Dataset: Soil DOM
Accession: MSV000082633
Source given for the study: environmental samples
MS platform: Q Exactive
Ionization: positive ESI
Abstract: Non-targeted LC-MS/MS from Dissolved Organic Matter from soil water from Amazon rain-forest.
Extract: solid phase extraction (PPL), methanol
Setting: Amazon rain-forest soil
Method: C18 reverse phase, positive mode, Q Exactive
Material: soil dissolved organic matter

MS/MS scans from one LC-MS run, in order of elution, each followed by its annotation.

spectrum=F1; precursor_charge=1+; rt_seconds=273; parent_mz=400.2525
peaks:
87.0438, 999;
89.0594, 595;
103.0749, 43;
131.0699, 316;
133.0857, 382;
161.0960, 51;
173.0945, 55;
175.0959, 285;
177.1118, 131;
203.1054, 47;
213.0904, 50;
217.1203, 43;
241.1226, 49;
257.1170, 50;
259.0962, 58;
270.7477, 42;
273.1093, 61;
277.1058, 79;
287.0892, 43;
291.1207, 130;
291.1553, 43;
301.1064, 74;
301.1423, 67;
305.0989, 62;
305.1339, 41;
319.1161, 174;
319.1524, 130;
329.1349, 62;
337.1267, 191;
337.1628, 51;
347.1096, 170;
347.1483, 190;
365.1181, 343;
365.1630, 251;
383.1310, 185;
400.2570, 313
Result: C17H38NO9+; most likely C17H34O9 as [M+NH4]+. No structure assigned. Confidence 0.92.
Peak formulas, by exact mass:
  87.0438 = C4H7O2+
  89.0594 = C4H9O2+
  103.0749 = C5H11O2+
  131.0699 = C6H11O3+
  133.0857 = C6H13O3+
  161.0960 = C11H13O+
  173.0945 = C12H13O+
  175.0959 = C8H15O4+
  177.1118 = C8H17O4+
  203.1054 = C13H15O2+
  213.0904 = C14H13O2+
  400.2570 = C17H38NO9+ precursor

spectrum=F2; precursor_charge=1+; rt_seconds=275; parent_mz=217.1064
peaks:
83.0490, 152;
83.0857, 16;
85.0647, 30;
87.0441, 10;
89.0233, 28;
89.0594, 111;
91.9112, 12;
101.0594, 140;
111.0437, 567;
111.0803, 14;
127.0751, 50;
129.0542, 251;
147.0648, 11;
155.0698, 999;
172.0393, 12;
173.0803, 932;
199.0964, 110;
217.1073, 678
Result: The ion is C10H17O5+. Confidence 0.99.
Peak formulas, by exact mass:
  83.0490 = C5H7O+
  89.0594 = C4H9O2+
  101.0594 = C5H9O2+
  111.0437 = C6H7O2+
  127.0751 = C7H11O2+
  129.0542 = C6H9O3+
  155.0698 = C8H11O3+
  173.0803 = C8H13O4+
  199.0964 = C10H15O4+
  217.1073 = C10H17O5+ precursor

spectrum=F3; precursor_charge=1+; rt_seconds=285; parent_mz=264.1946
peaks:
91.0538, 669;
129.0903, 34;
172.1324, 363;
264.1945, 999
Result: C16H26NO2+; most likely C16H26NO2 as [M]+. No structure assigned. Confidence 0.93.
Structure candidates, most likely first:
  COC(=O)CCCCC[N+](C)(C)Cc1ccccc1 as [M]+ (in silico) (0.21)
  methyl 6-[benzyl(ethyl)amino]hexanoate, CCN(CCCCCC(=O)OC)Cc1ccccc1 as [M+H]+ (0.09)
  other (0.70)
Peak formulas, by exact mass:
  91.0538 = C7H7+
  129.0903 = C7H13O2+
  172.1324 = C9H18NO2+
  264.1945 = C16H26NO2+ precursor

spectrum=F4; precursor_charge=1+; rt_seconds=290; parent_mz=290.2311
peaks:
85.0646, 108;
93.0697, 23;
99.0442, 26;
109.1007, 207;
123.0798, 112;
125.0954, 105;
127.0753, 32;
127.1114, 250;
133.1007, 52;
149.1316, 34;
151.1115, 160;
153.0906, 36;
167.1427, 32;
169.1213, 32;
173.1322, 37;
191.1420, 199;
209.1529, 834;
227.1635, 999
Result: Tentative composition C15H32NO4+. Confidence 0.85.
Peak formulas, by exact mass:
  85.0646 = C5H9O+
  109.1007 = C8H13+
  123.0798 = C8H11O+
  125.0954 = C8H13O+
  127.1114 = C8H15O+
  133.1007 = C10H13+
  151.1115 = C10H15O+
  191.1420 = C13H19O+
  209.1529 = C13H21O2+
  227.1635 = C13H23O3+

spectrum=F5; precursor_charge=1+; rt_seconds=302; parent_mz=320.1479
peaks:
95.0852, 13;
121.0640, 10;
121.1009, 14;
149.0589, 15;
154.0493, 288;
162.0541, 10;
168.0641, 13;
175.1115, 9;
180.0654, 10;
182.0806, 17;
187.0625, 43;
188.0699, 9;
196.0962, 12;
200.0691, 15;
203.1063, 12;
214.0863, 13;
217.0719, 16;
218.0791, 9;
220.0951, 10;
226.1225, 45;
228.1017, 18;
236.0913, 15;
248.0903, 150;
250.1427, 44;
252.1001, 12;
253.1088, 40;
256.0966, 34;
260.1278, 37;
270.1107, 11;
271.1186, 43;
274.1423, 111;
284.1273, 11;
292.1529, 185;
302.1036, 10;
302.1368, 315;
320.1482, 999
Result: C17H22NO5+; most likely C17H21NO5 as [M+H]+. No structure assigned. Confidence 0.86.
Peak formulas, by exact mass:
  95.0852 = C7H11+
  121.1009 = C9H13+
  149.0589 = C9H9O2+
  154.0493 = C7H8NO3+
  168.0641 = C8H10NO3+
  182.0806 = C9H12NO3+
  187.0625 = C11H9NO2+•
  200.0691 = C12H10NO2+
  214.0863 = C13H12NO2+
  226.1225 = C15H16NO+
  228.1017 = C14H14NO2+
  236.0913 = C12H14NO4+
  248.0903 = C13H14NO4+
  250.1427 = C14H20NO3+
  253.1088 = C16H15NO2+•
  256.0966 = C15H14NO3+
  260.1278 = C15H18NO3+
  271.1186 = C16H17NO3+•
  274.1423 = C16H20NO3+
  292.1529 = C16H22NO4+
  302.1368 = C17H20NO4+
  320.1482 = C17H22NO5+ precursor

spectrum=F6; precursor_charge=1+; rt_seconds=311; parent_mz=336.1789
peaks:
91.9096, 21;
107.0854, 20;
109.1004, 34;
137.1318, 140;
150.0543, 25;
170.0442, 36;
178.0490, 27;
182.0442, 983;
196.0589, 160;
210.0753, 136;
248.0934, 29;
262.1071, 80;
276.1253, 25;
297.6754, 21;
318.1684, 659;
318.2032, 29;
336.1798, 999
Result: C18H26NO5+; most likely C18H25NO5 as [M+H]+. No structure assigned. Confidence 0.82.
Peak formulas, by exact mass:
  137.1318 = C10H17+
  182.0442 = C8H8NO4+
  196.0589 = C9H10NO4+
  210.0753 = C10H12NO4+
  262.1071 = C14H16NO4+
  318.1684 = C18H24NO4+
  336.1798 = C18H26NO5+ precursor

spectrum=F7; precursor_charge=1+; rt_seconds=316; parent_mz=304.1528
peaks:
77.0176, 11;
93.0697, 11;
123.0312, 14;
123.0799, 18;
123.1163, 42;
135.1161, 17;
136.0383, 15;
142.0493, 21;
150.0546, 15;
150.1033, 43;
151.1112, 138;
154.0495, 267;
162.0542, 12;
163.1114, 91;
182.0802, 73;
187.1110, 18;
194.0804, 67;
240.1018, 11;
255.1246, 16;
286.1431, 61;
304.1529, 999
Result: C17H22NO4+; most likely C17H21NO4 as [M+H]+. No structure assigned. Confidence 0.79.
Peak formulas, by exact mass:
  93.0697 = C7H9+
  123.0799 = C8H11O+
  123.1163 = C9H15+
  135.1161 = C10H15+
  136.0383 = C7H6NO2+
  142.0493 = C6H8NO3+
  150.0546 = C8H8NO2+
  150.1033 = C10H14O+•
  151.1112 = C10H15O+
  154.0495 = C7H8NO3+
  162.0542 = C9H8NO2+
  163.1114 = C11H15O+
  182.0802 = C9H12NO3+
  187.1110 = C13H15O+
  194.0804 = C10H12NO3+
  240.1018 = C15H14NO2+
  286.1431 = C17H20NO3+
  304.1529 = C17H22NO4+ precursor

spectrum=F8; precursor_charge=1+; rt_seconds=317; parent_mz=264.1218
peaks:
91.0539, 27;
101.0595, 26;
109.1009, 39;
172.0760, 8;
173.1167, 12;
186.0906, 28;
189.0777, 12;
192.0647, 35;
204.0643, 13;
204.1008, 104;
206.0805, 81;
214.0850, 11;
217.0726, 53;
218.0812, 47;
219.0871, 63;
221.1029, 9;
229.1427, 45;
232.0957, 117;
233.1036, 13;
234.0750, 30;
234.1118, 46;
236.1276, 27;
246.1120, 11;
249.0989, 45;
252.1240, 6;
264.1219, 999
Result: The ion is C14H18NO4+. Confidence 0.99.
Peak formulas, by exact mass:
  91.0539 = C7H7+
  101.0595 = C5H9O2+
  109.1009 = C8H13+
  186.0906 = C12H12NO+
  192.0647 = C10H10NO3+
  204.0643 = C11H10NO3+
  204.1008 = C12H14NO2+
  206.0805 = C11H12NO3+
  214.0850 = C13H12NO2+
  217.0726 = C12H11NO3+•
  218.0812 = C12H12NO3+
  219.0871 = C12H13NO3+•
  232.0957 = C13H14NO3+
  233.1036 = C13H15NO3+•
  234.0750 = C12H12NO4+
  234.1118 = C13H16NO3+
  236.1276 = C13H18NO3+
  246.1120 = C14H16NO3+
  249.0989 = C13H15NO4+•
  264.1219 = C14H18NO4+ precursor

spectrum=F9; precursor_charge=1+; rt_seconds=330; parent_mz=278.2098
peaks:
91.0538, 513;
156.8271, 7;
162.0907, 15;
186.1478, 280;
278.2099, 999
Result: C17H28NO2+; most likely C17H27NO2 as [M+H]+. No structure assigned. Confidence 0.93.
Structure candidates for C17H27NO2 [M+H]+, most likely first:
  1-(3,5-dimethylpiperidin-1-yl)-3-phenylmethoxypropan-2-ol, CC1CC(C)CN(CC(O)COCc2ccccc2)C1 (0.37)
  other (0.63)
Peak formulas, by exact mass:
  91.0538 = C7H7+
  186.1478 = C10H20NO2+
  278.2099 = C17H28NO2+ precursor

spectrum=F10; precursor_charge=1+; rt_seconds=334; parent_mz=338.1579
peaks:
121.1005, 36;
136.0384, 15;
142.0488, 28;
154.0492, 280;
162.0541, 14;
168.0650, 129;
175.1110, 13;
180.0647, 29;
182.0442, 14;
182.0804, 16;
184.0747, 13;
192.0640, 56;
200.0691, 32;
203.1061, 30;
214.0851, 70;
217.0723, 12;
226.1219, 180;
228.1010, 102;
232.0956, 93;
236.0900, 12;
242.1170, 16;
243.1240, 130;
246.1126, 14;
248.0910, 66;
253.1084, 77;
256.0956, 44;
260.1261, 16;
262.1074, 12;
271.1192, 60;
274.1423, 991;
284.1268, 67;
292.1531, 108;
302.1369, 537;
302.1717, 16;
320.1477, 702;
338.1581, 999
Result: C17H24NO6+; most likely C17H23NO6 as [M+H]+. No structure assigned. Confidence 0.98.
Peak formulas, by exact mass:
  154.0492 = C7H8NO3+
  168.0650 = C8H10NO3+
  192.0640 = C10H10NO3+
  226.1219 = C15H16NO+
  228.1010 = C14H14NO2+
  232.0956 = C13H14NO3+
  243.1240 = C15H17NO2+•
  248.0910 = C13H14NO4+
  256.0956 = C15H14NO3+
  274.1423 = C16H20NO3+
  284.1268 = C17H18NO3+
  292.1531 = C16H22NO4+
  302.1369 = C17H20NO4+
  320.1477 = C17H22NO5+
  338.1581 = C17H24NO6+ precursor

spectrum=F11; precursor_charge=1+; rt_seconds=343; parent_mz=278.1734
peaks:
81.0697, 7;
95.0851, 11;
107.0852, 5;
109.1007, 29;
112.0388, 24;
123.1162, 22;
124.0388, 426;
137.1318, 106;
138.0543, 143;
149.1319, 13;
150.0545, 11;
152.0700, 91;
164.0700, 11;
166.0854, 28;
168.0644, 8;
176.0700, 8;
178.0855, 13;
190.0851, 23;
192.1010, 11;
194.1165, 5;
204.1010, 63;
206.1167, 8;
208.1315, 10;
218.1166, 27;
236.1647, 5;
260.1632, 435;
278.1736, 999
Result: C16H24NO3+; most likely C16H23NO3 as [M+H]+. No structure assigned. Confidence 0.99.
Peak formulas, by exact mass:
  109.1007 = C8H13+
  112.0388 = C5H6NO2+
  123.1162 = C9H15+
  124.0388 = C6H6NO2+
  137.1318 = C10H17+
  138.0543 = C7H8NO2+
  152.0700 = C8H10NO2+
  166.0854 = C9H12NO2+
  190.0851 = C11H12NO2+
  204.1010 = C12H14NO2+
  218.1166 = C13H16NO2+
  260.1632 = C16H22NO2+
  278.1736 = C16H24NO3+ precursor

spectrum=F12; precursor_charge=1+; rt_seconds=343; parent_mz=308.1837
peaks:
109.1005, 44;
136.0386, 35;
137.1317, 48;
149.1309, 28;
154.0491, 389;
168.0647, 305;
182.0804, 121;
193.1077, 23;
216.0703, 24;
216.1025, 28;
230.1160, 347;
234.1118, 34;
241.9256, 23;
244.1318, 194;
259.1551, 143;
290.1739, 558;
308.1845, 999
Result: C17H26NO4+; most likely C17H25NO4 as [M+H]+. No structure assigned. Confidence 0.97.
Peak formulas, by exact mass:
  109.1005 = C8H13+
  136.0386 = C7H6NO2+
  137.1317 = C10H17+
  149.1309 = C11H17+
  154.0491 = C7H8NO3+
  168.0647 = C8H10NO3+
  182.0804 = C9H12NO3+
  230.1160 = C14H16NO2+
  234.1118 = C13H16NO3+
  244.1318 = C15H18NO2+
  259.1551 = C16H21NO2+•
  290.1739 = C17H24NO3+
  308.1845 = C17H26NO4+ precursor

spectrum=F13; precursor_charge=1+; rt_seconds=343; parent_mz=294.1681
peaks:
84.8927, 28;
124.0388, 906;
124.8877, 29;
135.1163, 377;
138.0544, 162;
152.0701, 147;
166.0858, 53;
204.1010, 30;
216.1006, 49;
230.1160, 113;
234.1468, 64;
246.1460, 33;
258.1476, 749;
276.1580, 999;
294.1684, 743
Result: The ion is C16H24NO4+. Confidence 0.97.
Peak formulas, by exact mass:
  124.0388 = C6H6NO2+
  135.1163 = C10H15+
  138.0544 = C7H8NO2+
  152.0701 = C8H10NO2+
  166.0858 = C9H12NO2+
  216.1006 = C13H14NO2+
  230.1160 = C14H16NO2+
  234.1468 = C14H20NO2+
  258.1476 = C16H20NO2+
  276.1580 = C16H22NO3+
  294.1684 = C16H24NO4+ precursor

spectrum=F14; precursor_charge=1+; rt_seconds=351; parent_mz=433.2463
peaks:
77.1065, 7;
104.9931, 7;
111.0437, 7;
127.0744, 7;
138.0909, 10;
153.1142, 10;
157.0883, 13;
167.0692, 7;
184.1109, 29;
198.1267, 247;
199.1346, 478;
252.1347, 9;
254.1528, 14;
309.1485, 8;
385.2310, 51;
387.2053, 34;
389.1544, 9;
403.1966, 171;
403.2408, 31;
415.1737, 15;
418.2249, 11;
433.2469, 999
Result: Unknown.

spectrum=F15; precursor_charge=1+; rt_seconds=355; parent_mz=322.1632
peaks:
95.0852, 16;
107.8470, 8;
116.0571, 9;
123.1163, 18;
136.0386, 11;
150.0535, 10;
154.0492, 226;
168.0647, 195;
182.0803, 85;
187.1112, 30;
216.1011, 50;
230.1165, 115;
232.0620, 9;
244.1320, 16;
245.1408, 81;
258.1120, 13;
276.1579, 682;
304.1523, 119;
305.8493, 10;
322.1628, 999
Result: C17H24NO5+; most likely C17H23NO5 as [M+H]+. No structure assigned. Confidence 0.96.
Peak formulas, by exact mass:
  154.0492 = C7H8NO3+
  168.0647 = C8H10NO3+
  182.0803 = C9H12NO3+
  187.1112 = C13H15O+
  216.1011 = C13H14NO2+
  230.1165 = C14H16NO2+
  245.1408 = C15H19NO2+•
  276.1579 = C16H22NO3+
  304.1523 = C17H22NO4+
  322.1628 = C17H24NO5+ precursor

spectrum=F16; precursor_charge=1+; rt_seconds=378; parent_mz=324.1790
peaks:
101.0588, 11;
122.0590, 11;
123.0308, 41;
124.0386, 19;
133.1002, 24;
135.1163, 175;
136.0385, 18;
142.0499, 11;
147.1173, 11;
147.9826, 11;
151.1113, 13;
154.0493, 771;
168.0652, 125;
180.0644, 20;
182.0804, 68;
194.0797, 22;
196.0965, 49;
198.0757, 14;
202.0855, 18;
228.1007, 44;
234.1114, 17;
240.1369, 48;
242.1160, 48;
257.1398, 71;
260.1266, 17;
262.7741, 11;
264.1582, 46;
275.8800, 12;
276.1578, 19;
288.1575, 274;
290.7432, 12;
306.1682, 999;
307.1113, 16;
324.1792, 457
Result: C17H26NO5+; most likely C17H25NO5 as [M+H]+. No structure assigned. Confidence 0.93.
Peak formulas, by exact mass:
  135.1163 = C10H15+
  154.0493 = C7H8NO3+
  168.0652 = C8H10NO3+
  182.0804 = C9H12NO3+
  196.0965 = C10H14NO3+
  228.1007 = C14H14NO2+
  240.1369 = C16H18NO+
  242.1160 = C15H16NO2+
  264.1582 = C15H22NO3+
  288.1575 = C17H22NO3+
  306.1682 = C17H24NO4+
  324.1792 = C17H26NO5+ precursor

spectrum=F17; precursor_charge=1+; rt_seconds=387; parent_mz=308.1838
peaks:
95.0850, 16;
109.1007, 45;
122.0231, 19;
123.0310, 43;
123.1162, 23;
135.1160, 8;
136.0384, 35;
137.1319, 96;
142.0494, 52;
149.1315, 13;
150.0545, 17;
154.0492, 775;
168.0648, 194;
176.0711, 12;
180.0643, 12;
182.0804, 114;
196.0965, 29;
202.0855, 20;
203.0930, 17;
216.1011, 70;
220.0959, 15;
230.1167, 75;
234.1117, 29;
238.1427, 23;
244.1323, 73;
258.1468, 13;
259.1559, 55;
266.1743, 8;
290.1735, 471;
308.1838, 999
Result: C17H26NO4+; most likely C17H25NO4 as [M+H]+. No structure assigned. Confidence 0.99.
Peak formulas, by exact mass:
  109.1007 = C8H13+
  136.0384 = C7H6NO2+
  137.1319 = C10H17+
  142.0494 = C6H8NO3+
  154.0492 = C7H8NO3+
  168.0648 = C8H10NO3+
  182.0804 = C9H12NO3+
  230.1167 = C14H16NO2+
  244.1323 = C15H18NO2+
  290.1735 = C17H24NO3+
  308.1838 = C17H26NO4+ precursor

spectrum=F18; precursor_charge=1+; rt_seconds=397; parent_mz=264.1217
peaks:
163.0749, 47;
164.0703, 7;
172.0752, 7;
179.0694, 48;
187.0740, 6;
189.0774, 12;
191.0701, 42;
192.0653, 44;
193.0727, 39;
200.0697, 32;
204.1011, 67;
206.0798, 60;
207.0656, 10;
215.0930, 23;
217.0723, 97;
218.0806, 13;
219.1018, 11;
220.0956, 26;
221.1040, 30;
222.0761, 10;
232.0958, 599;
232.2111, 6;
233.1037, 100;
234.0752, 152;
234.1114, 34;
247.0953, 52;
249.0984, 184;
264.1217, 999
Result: The ion is C14H18NO4+. Confidence 1.00.
Peak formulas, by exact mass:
  163.0749 = C10H11O2+
  179.0694 = C10H11O3+
  191.0701 = C11H11O3+
  192.0653 = C10H10NO3+
  200.0697 = C12H10NO2+
  204.1011 = C12H14NO2+
  206.0798 = C11H12NO3+
  217.0723 = C12H11NO3+•
  220.0956 = C12H14NO3+
  232.0958 = C13H14NO3+
  233.1037 = C13H15NO3+•
  234.0752 = C12H12NO4+
  234.1114 = C13H16NO3+
  247.0953 = C14H15O4+
  249.0984 = C13H15NO4+•
  264.1217 = C14H18NO4+ precursor
